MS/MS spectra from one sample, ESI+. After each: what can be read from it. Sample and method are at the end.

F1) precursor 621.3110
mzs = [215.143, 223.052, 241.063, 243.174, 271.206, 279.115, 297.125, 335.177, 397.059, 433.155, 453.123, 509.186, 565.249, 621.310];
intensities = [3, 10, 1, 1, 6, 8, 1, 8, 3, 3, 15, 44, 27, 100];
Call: Likely formula C33H50O7P2 ([M+H]+, ion C33H51O7P2+). Observed at 4.6 min.
Peak assignments: 215.143 C15H19O+; 223.052 C11H12O3P+; 271.206 C19H27O+; 279.115 C15H20O3P+; 397.059 C17H19O7P2+; 433.155 C19H31O7P2+; 453.123 C21H27O7P2+; 509.186 C25H35O7P2+; 565.249 C29H43O7P2+; 621.310 precursor
Chance of each structure for C33H50O7P2 [M+H]+: CC(C)(C)c1ccc(OP2OCC3(CO2)COP(=O)(Oc2ccc(C(C)(C)C)cc2C(C)(C)C)OC3)c(C(C)(C)C)c1 30%; CC(C)(C)c1ccc(OP2(=O)OCC3(CO2)COP(=O)(c2ccc(C(C)(C)C)cc2C(C)(C)C)OC3)c(C(C)(C)C)c1 (in silico) 4%; not listed 66%

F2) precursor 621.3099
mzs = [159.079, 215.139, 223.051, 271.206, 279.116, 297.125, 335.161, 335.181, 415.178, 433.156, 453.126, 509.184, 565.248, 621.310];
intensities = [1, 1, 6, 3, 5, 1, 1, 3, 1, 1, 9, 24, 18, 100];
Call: Likely formula C33H50O7P2 ([M+H]+, ion C33H51O7P2+). Class: Benzene and substituted derivatives. Observed at 5.0 min.
Peak assignments: 223.051 C11H12O3P+; 271.206 C19H27O+; 297.125 C15H22O4P+; 335.181 C26H23+; 433.156 C19H31O7P2+; 453.126 C21H27O7P2+; 509.184 C25H35O7P2+; 565.248 C29H43O7P2+; 621.310 precursor
Chance of each structure for C33H50O7P2 [M+H]+: CC(C)(C)c1ccc(OP2OCC3(CO2)COP(=O)(Oc2ccc(C(C)(C)C)cc2C(C)(C)C)OC3)c(C(C)(C)C)c1 30%; CC(C)(C)c1ccc(OP2(=O)OCC3(CO2)COP(=O)(c2ccc(C(C)(C)C)cc2C(C)(C)C)OC3)c(C(C)(C)C)c1 (in silico) 4%; not listed 66%

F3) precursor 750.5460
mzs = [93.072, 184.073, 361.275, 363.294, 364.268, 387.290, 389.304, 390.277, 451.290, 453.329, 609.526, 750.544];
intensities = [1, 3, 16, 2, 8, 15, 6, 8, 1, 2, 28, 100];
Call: The ion is C43H77NO7P+. Class: Glycerophospholipids. Observed at 6.5 min.
Peak assignments: 184.073 C5H15NO4P+; 361.275 C23H37O3+; 387.290 C25H39O3+; 389.304 C25H41O3+; 609.526 C41H69O3+; 750.544 precursor

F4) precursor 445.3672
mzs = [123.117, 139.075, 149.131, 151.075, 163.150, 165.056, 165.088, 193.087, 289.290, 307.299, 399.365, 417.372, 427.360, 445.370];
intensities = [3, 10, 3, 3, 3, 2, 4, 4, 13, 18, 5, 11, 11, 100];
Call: The ion is C29H49O3+. Observed at 6.7 min.
Peak assignments: 123.117 C9H15+; 139.075 C8H11O2+; 151.075 C9H11O2+; 165.056 C9H9O3+; 193.087 C11H13O3+; 289.290 C21H37+; 307.299 C21H39O+; 399.365 C28H47O+; 417.372 C28H49O2+; 427.360 C29H47O2+; 445.370 precursor

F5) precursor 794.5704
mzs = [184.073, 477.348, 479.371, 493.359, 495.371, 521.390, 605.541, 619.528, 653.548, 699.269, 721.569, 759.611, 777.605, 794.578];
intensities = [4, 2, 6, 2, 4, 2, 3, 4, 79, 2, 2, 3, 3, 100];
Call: phosphatidylethanolamine; PE 40:5; C45H80NO8P; [M+H]+. Observed at 7.1 min.
Peak assignments: 479.371 C29H51O5+; 619.528 C39H71O5+; 794.578 precursor

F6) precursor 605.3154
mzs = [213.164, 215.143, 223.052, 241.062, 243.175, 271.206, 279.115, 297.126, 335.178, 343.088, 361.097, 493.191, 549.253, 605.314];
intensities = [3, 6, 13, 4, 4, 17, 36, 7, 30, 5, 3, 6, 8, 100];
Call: Tentative: Bis (2,4-di-tert-butylphenyl) pentaerythritol diphosphite (C33H50O6P2, [M+H]+), c1(C(C)(C)C)cc(C(C)(C)C)ccc1OP1OCC2(CO1)COP(Oc1ccc(C(C)(C)C)cc1C(C)(C)C)OC2, or a close isomer. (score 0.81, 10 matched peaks). Observed at 7.2 min.
Peak assignments: 213.164 C16H21+; 215.143 C15H19O+; 223.052 C11H12O3P+; 243.175 C17H23O+; 271.206 C19H27O+; 279.115 C15H20O3P+; 335.178 C19H28O3P+; 605.314 precursor

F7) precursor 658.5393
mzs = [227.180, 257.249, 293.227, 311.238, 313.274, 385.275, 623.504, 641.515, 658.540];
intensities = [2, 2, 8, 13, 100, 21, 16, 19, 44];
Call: Head-group and chain ions give diacylglycerol: DG 16:0_22:6, C41H68O5, [M+NH4]+. Observed at 7.3 min.
Peak assignments: 293.227 C22H29+; 311.238 C22H31O+; 313.274 C19H37O3+; 385.275 C25H37O3+; 623.504 C41H67O4+; 641.515 C41H69O5+; 658.540 precursor

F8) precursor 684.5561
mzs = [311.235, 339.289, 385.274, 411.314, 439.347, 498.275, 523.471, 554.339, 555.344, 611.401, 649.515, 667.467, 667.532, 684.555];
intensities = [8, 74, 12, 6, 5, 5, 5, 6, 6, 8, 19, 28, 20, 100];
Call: Lipid: DG 18:1_22:6 (C43H70O5, [M+NH4]+). Chain lengths come from the fragments; sn-positions and double-bond positions are open. Observed at 7.5 min.
Peak assignments: 311.235 C22H31O+; 339.289 C21H39O3+; 385.274 C25H37O3+; 523.471 C33H63O4+; 667.532 C43H71O5+; 684.555 precursor

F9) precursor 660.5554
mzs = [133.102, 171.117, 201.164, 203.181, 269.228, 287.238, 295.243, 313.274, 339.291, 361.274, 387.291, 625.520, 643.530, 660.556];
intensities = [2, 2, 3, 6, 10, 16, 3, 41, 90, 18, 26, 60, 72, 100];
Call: [M+NH4]+ of DG 38:5, C41H70O5 (rule-based lipid annotation). Observed at 7.5 min.
Peak assignments: 269.228 C20H29+; 287.238 C20H31O+; 313.274 C19H37O3+; 339.291 C21H39O3+; 361.274 C23H37O3+; 387.291 C25H39O3+; 625.520 C41H69O4+; 643.530 C41H71O5+; 660.556 precursor

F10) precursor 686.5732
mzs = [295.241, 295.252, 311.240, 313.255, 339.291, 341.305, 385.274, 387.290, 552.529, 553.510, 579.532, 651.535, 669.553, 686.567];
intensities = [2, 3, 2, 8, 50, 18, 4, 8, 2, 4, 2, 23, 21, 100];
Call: Level 3: DG 40:6 | C43H72O5 | [M+NH4]+. Observed at 7.8 min.
Peak assignments: 339.291 C21H39O3+; 341.305 C21H41O3+; 385.274 C25H37O3+; 387.290 C25H39O3+; 579.532 C37H71O4+; 651.535 C43H71O4+; 686.567 precursor

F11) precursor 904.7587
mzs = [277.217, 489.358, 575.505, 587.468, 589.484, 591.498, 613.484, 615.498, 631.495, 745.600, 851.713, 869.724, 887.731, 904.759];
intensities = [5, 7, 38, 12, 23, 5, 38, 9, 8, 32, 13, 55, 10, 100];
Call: Likely formula C55H98O8 ([M+NH4]+, ion C55H102NO8+). Class: Glycerolipids. Observed at 8.4 min.
Peak assignments: 277.217 C18H29O2+; 489.358 C30H49O5+; 575.505 C37H67O4+; 587.468 C37H63O5+; 589.484 C37H65O5+; 591.498 C37H67O5+; 615.498 C39H67O5+; 631.495 C39H67O6+; 745.600 C46H81O7+; 851.713 C55H95O6+; 869.724 C55H97O7+; 887.731 C55H99O8+; 904.759 precursor

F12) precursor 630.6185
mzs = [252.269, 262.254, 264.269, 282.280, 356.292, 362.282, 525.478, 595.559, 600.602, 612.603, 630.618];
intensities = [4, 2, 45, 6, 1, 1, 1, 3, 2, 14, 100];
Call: Lipid: Cer 18:1;O2/24:1 (C42H81NO3, [M+H-H2O]+). Double-bond positions are not determined. Observed at 8.4 min.
Peak assignments: 252.269 C17H34N+; 262.254 C18H32N+; 264.269 C18H34N+; 282.280 C18H36NO+; 630.618 precursor

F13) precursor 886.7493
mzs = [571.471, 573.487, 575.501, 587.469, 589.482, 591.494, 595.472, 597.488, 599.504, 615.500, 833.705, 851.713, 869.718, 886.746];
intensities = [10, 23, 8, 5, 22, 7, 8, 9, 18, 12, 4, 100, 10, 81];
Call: Tentative composition C55H100NO7+. Observed at 8.7 min.
Peak assignments: 571.471 C37H63O4+; 573.487 C37H65O4+; 575.501 C37H67O4+; 587.469 C37H63O5+; 589.482 C37H65O5+; 597.488 C39H65O4+; 599.504 C39H67O4+; 615.500 C39H67O5+; 833.705 C55H93O5+; 851.713 C55H95O6+; 869.718 C55H97O7+; 886.746 precursor

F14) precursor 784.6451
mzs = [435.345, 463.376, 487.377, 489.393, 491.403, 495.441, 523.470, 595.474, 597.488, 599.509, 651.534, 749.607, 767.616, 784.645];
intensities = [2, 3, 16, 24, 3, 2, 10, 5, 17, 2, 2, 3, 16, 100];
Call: Lipid: TG 46:6 (C49H82O6, [M+NH4]+). Sum composition; the individual chains are not resolved. Observed at 8.8 min.
Peak assignments: 435.345 C27H47O4+; 463.376 C29H51O4+; 487.377 C31H51O4+; 489.393 C31H53O4+; 495.441 C31H59O4+; 523.470 C33H63O4+; 595.474 C39H63O4+; 597.488 C39H65O4+; 651.534 C43H71O4+; 749.607 C49H81O5+; 767.616 C49H83O6+; 784.645 precursor

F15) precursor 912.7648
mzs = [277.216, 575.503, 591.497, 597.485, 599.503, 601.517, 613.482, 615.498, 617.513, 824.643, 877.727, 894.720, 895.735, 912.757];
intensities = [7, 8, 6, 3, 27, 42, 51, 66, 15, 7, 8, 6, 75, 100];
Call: Level 3: C57H98O7 | [M+NH4]+ | TG 54:6;O or isomer. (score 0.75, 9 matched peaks). Observed at 9.1 min.
Peak assignments: 277.216 C18H29O2+; 601.517 C39H69O4+; 613.482 C39H65O5+; 615.498 C39H67O5+; 895.735 C57H99O7+; 912.757 precursor

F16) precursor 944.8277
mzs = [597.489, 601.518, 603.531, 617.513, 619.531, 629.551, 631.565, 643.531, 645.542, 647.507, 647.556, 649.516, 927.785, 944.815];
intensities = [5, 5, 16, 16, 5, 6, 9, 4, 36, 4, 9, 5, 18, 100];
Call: The ion is C59H110NO7+. Class: Glycerolipids. Observed at 9.7 min.
Peak assignments: 601.518 C39H69O4+; 603.531 C39H71O4+; 617.513 C39H69O5+; 619.531 C39H71O5+; 629.551 C41H73O4+; 631.565 C41H75O4+; 643.531 C41H71O5+; 645.542 C41H73O5+

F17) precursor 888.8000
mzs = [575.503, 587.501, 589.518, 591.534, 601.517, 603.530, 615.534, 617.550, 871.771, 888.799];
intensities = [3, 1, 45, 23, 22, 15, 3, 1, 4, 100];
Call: [M+NH4]+ of TG 53:3, C56H102O6 (rule-based lipid annotation). Only the total of carbons and double bonds is known. Observed at 10.5 min.
Peak assignments: 575.503 C37H67O4+; 589.518 C38H69O4+; 591.534 C38H71O4+; 601.517 C39H69O4+; 615.534 C40H71O4+; 871.771 C56H103O6+; 888.799 precursor

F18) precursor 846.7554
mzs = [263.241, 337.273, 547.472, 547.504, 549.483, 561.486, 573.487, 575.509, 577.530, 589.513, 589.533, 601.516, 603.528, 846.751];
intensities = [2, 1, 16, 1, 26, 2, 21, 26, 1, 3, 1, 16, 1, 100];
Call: The ion is C53H100NO6+. Observed at 10.8 min.
Peak assignments: 547.472 C35H63O4+; 561.486 C36H65O4+; 573.487 C37H65O4+; 601.516 C39H69O4+; 846.751 precursor

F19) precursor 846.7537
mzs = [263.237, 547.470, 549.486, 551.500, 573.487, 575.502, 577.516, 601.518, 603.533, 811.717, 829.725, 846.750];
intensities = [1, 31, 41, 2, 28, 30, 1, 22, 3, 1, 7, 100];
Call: [M+NH4]+ of TG 50:3, C53H96O6 (rule-based lipid annotation). Only the total of carbons and double bonds is known. Observed at 11.1 min.
Peak assignments: 547.470 C35H63O4+; 549.486 C35H65O4+; 573.487 C37H65O4+; 575.502 C37H67O4+; 601.518 C39H69O4+; 603.533 C39H71O4+; 829.725 C53H97O6+; 846.750 precursor

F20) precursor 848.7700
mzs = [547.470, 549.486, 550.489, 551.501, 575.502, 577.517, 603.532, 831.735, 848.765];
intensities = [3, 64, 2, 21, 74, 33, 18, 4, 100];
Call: triacylglycerol; TG 50:2; C53H98O6; [M+NH4]+. Only the total of carbons and double bonds is known. Observed at 11.2 min.
Peak assignments: 549.486 C35H65O4+; 551.501 C35H67O4+; 575.502 C37H67O4+; 577.517 C37H69O4+; 603.532 C39H71O4+; 848.765 precursor

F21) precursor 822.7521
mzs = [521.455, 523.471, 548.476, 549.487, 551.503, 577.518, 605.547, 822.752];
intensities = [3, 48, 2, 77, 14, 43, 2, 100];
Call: [M+NH4]+ of TG 48:1, C51H96O6 (rule-based lipid annotation). Observed at 11.3 min.
Peak assignments: 521.455 C33H61O4+; 523.471 C33H63O4+; 549.487 C35H65O4+; 551.503 C35H67O4+; 577.518 C37H69O4+; 822.752 precursor

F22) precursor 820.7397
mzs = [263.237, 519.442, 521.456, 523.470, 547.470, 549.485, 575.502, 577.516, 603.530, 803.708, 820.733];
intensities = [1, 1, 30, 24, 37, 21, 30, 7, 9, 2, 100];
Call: Level 3: TG 48:2 | C51H94O6 | [M+NH4]+. Observed at 11.4 min.
Peak assignments: 521.456 C33H61O4+; 523.470 C33H63O4+; 547.470 C35H63O4+; 549.485 C35H65O4+; 575.502 C37H67O4+; 577.516 C37H69O4+; 803.708 C51H95O6+; 820.733 precursor

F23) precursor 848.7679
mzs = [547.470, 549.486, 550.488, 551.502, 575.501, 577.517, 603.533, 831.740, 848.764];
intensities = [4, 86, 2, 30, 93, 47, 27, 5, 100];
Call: Level 3: TG 50:2 | C53H98O6 | [M+NH4]+. Observed at 11.4 min.
Peak assignments: 547.470 C35H63O4+; 549.486 C35H65O4+; 551.502 C35H67O4+; 575.501 C37H67O4+; 577.517 C37H69O4+; 603.533 C39H71O4+; 831.740 C53H99O6+; 848.764 precursor

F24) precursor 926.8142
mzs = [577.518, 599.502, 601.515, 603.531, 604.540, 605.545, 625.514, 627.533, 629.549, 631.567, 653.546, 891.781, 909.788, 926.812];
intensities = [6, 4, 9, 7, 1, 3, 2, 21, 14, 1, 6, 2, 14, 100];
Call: triacylglycerol; TG 56:5; C59H104O6; [M+NH4]+. Observed at 11.4 min.
Peak assignments: 577.518 C37H69O4+; 599.502 C39H67O4+; 603.531 C39H71O4+; 627.533 C41H71O4+; 629.549 C41H73O4+; 631.567 C41H75O4+; 891.781 C59H103O5+; 909.788 C59H105O6+; 926.812 precursor

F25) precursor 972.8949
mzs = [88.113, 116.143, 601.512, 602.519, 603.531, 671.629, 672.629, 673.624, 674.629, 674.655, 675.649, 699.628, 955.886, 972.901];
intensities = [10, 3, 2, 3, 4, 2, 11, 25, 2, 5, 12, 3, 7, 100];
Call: The ion is C62H118NO6+. Class: Glycerolipids. Observed at 11.4 min.
Peak assignments: 672.629 C44H82NO3+; 699.628 C46H83O4+; 972.901 precursor

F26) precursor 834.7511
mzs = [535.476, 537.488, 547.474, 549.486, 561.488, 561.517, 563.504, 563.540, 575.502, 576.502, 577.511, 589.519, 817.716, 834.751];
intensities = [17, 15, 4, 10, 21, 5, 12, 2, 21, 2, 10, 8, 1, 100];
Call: The ion is C52H100NO6+. Class: Glycerolipids. Observed at 11.4 min.
Peak assignments: 535.476 C34H63O4+; 537.488 C34H65O4+; 547.474 C35H63O4+; 549.486 C35H65O4+; 561.488 C36H65O4+; 563.504 C36H67O4+; 563.540 C37H71O3+; 575.502 C37H67O4+; 576.502 C36H66NO4+; 577.511 C36H67NO4+•; 589.519 C38H69O4+; 834.751 precursor

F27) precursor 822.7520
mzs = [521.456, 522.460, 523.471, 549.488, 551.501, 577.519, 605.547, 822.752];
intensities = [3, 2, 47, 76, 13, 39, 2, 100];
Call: triacylglycerol; TG 48:1; C51H96O6; [M+NH4]+. Sum composition; the individual chains are not resolved. Observed at 11.6 min.
Peak assignments: 521.456 C33H61O4+; 523.471 C33H63O4+; 549.488 C35H65O4+; 551.501 C35H67O4+; 577.519 C37H69O4+; 822.752 precursor

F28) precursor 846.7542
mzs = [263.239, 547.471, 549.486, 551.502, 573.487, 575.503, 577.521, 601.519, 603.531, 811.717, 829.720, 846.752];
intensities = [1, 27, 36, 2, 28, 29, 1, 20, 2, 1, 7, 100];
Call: The ion is C53H100NO6+. Class: Glycerolipids. Observed at 11.7 min.
Peak assignments: 547.471 C35H63O4+; 549.486 C35H65O4+; 551.502 C35H67O4+; 573.487 C37H65O4+; 575.503 C37H67O4+; 601.519 C39H69O4+; 603.531 C39H71O4+; 846.752 precursor

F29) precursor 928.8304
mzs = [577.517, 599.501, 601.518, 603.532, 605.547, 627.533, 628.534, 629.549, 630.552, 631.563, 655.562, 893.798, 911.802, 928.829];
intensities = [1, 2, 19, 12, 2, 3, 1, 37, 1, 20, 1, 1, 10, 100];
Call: Lipid: TG 56:4 (C59H106O6, [M+NH4]+). Sum composition; the individual chains are not resolved. Observed at 11.7 min.
Peak assignments: 599.501 C39H67O4+; 601.518 C39H69O4+; 603.532 C39H71O4+; 605.547 C39H73O4+; 627.533 C41H71O4+; 629.549 C41H73O4+; 631.563 C41H75O4+; 911.802 C59H107O6+; 928.829 precursor

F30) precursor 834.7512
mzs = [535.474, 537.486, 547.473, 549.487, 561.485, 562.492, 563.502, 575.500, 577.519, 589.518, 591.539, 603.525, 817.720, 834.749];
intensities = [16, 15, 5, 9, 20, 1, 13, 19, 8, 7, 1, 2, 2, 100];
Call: Level 3: TG 49:2 | C52H96O6 | [M+NH4]+. Only the total of carbons and double bonds is known. Observed at 12.2 min.
Peak assignments: 535.474 C34H63O4+; 537.486 C34H65O4+; 547.473 C35H63O4+; 549.487 C35H65O4+; 561.485 C36H65O4+; 563.502 C36H67O4+; 577.519 C37H69O4+; 589.518 C38H69O4+; 591.539 C38H71O4+; 834.749 precursor

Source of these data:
Sample origin: Homo sapiens
This injection: material: white adipose tissue; method: positive ion mode; dose: 1 uM; time: 7 days
Data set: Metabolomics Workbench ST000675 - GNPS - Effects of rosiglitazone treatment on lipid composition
